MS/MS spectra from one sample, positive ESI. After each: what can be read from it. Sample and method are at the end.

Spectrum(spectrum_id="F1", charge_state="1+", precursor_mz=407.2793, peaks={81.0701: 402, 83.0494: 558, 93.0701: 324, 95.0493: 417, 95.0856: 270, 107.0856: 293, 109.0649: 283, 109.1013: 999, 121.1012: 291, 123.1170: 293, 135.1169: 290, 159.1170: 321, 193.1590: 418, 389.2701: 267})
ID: The ion is C24H39O5+. Confidence 1.00. It comes off at 10.1 min.
Assigned peaks: 81.0701 = C6H9+ | 83.0494 = C5H7O+ | 93.0701 = C7H9+ | 95.0493 = C6H7O+ | 95.0856 = C7H11+ | 107.0856 = C8H11+ | 109.0649 = C7H9O+ | 109.1013 = C8H13+ | 121.1012 = C9H13+ | 123.1170 = C9H15+ | 135.1169 = C10H15+ | 159.1170 = C12H15+ | 193.1590 = C13H21O+ | 389.2701 = C24H37O4+ (loss of H2O)

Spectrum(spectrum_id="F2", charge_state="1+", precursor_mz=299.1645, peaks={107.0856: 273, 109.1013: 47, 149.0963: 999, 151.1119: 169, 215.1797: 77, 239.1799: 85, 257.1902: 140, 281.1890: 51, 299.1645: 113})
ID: The ion is C19H23O3+. Confidence 0.99. It comes off at 10.1 min.
Assigned peaks: 107.0856 = C8H11+ | 109.1013 = C8H13+ | 149.0963 = C10H13O+ | 151.1119 = C10H15O+ | 215.1797 = C16H23+ (loss of C3O3) | 299.1645 = C19H23O3+ (precursor)

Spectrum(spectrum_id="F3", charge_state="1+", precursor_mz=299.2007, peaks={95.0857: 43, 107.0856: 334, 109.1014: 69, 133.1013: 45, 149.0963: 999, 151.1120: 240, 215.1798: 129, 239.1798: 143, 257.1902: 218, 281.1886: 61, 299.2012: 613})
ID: The ion is C20H27O2+. Confidence 1.00. It comes off at 10.2 min.
Assigned peaks: 95.0857 = C7H11+ | 107.0856 = C8H11+ | 109.1014 = C8H13+ | 133.1013 = C10H13+ | 149.0963 = C10H13O+ | 151.1120 = C10H15O+ | 215.1798 = C16H23+ (loss of C4H4O2) | 239.1798 = C18H23+ (loss of C2H4O2) | 257.1902 = C18H25O+ (loss of C2H2O) | 299.2012 = C20H27O2+ (precursor)

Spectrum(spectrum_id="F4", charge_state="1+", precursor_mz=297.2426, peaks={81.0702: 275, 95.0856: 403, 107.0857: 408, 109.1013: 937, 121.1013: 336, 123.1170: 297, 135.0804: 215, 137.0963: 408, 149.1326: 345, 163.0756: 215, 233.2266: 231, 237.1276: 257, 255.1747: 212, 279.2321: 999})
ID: The ion is C18H33O3+. Confidence 1.00. It comes off at 10.2 min.
Assigned peaks: 81.0702 = C6H9+ | 95.0856 = C7H11+ | 107.0857 = C8H11+ | 109.1013 = C8H13+ | 121.1013 = C9H13+ | 123.1170 = C9H15+ | 135.0804 = C9H11O+ | 137.0963 = C9H13O+ | 149.1326 = C11H17+ | 233.2266 = C17H29+ (loss of CH2O2 + H2O) | 279.2321 = C18H31O2+ (loss of H2O)

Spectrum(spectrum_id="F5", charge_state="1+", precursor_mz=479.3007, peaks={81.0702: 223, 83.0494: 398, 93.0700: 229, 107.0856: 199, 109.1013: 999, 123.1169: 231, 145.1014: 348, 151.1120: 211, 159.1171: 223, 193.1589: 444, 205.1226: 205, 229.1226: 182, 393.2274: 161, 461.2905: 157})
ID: The ion is C27H43O7+. Confidence 1.00. It comes off at 10.2 min.
Assigned peaks: 81.0702 = C6H9+ | 83.0494 = C5H7O+ | 93.0700 = C7H9+ | 107.0856 = C8H11+ | 109.1013 = C8H13+ | 123.1169 = C9H15+ | 145.1014 = C11H13+ | 151.1120 = C10H15O+ | 159.1171 = C12H15+ | 193.1589 = C13H21O+ | 205.1226 = C13H17O2+ | 229.1226 = C15H17O2+ | 393.2274 = C22H33O6+ (loss of C5H10O) | 461.2905 = C27H41O6+ (loss of H2O)

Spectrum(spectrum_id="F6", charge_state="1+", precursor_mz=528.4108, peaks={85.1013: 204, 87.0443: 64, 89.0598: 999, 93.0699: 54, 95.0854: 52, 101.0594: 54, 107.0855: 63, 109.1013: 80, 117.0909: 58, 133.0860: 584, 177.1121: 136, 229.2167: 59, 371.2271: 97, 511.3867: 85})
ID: Likely formula C26H54O9 ([M+NH4]+, ion C26H58NO9+). Class: Organooxygen compounds. Confidence 0.97. It comes off at 10.2 min.
Assigned peaks: 85.1013 = C6H13+ | 87.0443 = C4H7O2+ | 89.0598 = C4H9O2+ | 93.0699 = C7H9+ | 95.0854 = C7H11+ | 101.0594 = C5H9O2+ | 107.0855 = C8H11+ | 109.1013 = C8H13+ | 117.0909 = C6H13O2+ | 133.0860 = C6H13O3+ | 177.1121 = C8H17O4+ | 229.2167 = C14H29O2+ | 371.2271 = C16H35O9+
Structure candidates for C26H54O9 [M+NH4]+, most likely first: CCCCCCCCCCOCCOCCOCCOCCOCCOCCOCCOCCO 0.46 | CC(C)CCCCCCCOCCOCCOCCOCCOCCOCCOCCOCCO 0.05 | something else 0.49

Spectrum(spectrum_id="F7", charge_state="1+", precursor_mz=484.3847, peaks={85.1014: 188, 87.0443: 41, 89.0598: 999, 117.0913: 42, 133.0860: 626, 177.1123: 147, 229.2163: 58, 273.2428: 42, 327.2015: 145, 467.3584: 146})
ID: Likely formula C24H50O8 ([M+NH4]+, ion C24H54NO8+). Class: Organooxygen compounds. Confidence 0.99. It comes off at 10.2 min.
Assigned peaks: 85.1014 = C6H13+ | 87.0443 = C4H7O2+ | 89.0598 = C4H9O2+ | 117.0913 = C6H13O2+ | 133.0860 = C6H13O3+ | 177.1123 = C8H17O4+ | 229.2163 = C14H29O2+ | 327.2015 = C14H31O8+ | 467.3584 = C24H51O8+ (loss of NH3)
Structure candidates for C24H50O8 [M+NH4]+, most likely first: CCCCCCCCCCOCCOCCOCCOCCOCCOCCOCCO 0.50 | something else 0.50

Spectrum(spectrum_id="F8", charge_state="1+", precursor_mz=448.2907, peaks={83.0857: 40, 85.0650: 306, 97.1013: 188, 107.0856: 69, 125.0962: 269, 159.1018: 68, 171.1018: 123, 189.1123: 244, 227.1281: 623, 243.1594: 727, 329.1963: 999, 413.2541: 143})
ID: Likely formula C22H38O8 ([M+NH4]+, ion C22H42NO8+). Class: Glycerolipids. Confidence 0.99. It comes off at 10.2 min.
Assigned peaks: 83.0857 = C6H11+ | 85.0650 = C5H9O+ | 97.1013 = C7H13+ | 107.0856 = C8H11+ | 125.0962 = C8H13O+ | 159.1018 = C8H15O3+ | 171.1018 = C9H15O3+ | 189.1123 = C9H17O4+ | 227.1281 = C12H19O4+ | 243.1594 = C13H23O4+ | 329.1963 = C17H29O6+ | 413.2541 = C22H37O7+ (loss of H2O + NH3)

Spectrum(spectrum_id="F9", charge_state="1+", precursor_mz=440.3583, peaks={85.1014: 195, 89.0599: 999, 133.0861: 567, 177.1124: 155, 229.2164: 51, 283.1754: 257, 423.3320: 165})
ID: Likely formula C22H46O7 ([M+NH4]+, ion C22H50NO7+). Class: Organooxygen compounds. Confidence 0.99. It comes off at 10.2 min.
Assigned peaks: 85.1014 = C6H13+ | 89.0599 = C4H9O2+ | 133.0861 = C6H13O3+ | 177.1124 = C8H17O4+ | 229.2164 = C14H29O2+ | 283.1754 = C12H27O7+ | 423.3320 = C22H47O7+ (loss of NH3)
Structure candidates for C22H46O7 [M+NH4]+, most likely first: CCCCCCCCCCOCCOCCOCCOCCOCCOCCO 0.45 | CC(C)CCCCCCCOCCOCCOCCOCCOCCOCCO 0.06 | something else 0.49

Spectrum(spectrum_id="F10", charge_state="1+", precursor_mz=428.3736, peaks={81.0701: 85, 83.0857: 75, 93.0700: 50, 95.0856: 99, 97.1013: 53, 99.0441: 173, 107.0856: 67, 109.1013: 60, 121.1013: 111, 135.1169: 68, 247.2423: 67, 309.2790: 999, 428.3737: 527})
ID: The ion is C25H50NO4+. Confidence 0.91. It comes off at 10.2 min.
Assigned peaks: 81.0701 = C6H9+ | 83.0857 = C6H11+ | 93.0700 = C7H9+ | 95.0856 = C7H11+ | 97.1013 = C7H13+ | 99.0441 = C5H7O2+ | 107.0856 = C8H11+ | 109.1013 = C8H13+ | 121.1013 = C9H13+ | 135.1169 = C10H15+ | 309.2790 = C20H37O2+ | 428.3737 = C25H50NO4+ (precursor)

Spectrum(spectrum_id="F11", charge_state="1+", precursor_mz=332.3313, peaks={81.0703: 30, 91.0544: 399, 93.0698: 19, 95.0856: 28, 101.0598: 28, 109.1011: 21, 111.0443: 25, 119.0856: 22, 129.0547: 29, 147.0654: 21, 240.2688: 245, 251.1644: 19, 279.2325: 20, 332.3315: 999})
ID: Benzyl-dimethyl-tetradecylammonium, CCCCCCCCCCCCCC[N+](C)(C)Cc1ccccc1 or a close isomer (C23H42N, [M]+). Class: Benzene and substituted derivatives. Confidence 0.90. It comes off at 10.2 min.
Assigned peaks: 81.0703 = C6H9+ | 91.0544 = C7H7+ | 93.0698 = C7H9+ | 95.0856 = C7H11+ | 109.1011 = C8H13+ | 119.0856 = C9H11+ | 240.2688 = C16H34N+ (loss of C7H8) | 332.3315 = C23H42N+ (precursor)
Structure candidates for C23H42N [M]+, most likely first: Benzyl-dimethyl-tetradecylammonium, CCCCCCCCCCCCCC[N+](C)(C)Cc1ccccc1 0.90 | something else 0.10

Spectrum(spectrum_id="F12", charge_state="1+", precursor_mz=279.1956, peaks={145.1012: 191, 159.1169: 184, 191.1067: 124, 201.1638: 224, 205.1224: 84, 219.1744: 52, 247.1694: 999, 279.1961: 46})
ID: The ion is C17H27O3+. Confidence 1.00. It comes off at 10.3 min.
Assigned peaks: 145.1012 = C11H13+ | 159.1169 = C12H15+ | 191.1067 = C12H15O2+ (loss of C5H12O) | 201.1638 = C15H21+ (loss of C2H6O3) | 205.1224 = C13H17O2+ (loss of C4H10O) | 219.1744 = C15H23O+ (loss of C2H4O2) | 247.1694 = C16H23O2+ (loss of CH4O) | 279.1961 = C17H27O3+ (precursor)

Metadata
Source given for the study: Ocean Environmental Samples
Instrument: Q Exactive
This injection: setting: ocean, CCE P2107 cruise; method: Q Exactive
Project: 220420 CCEP2107JA EnvMetabOrbi
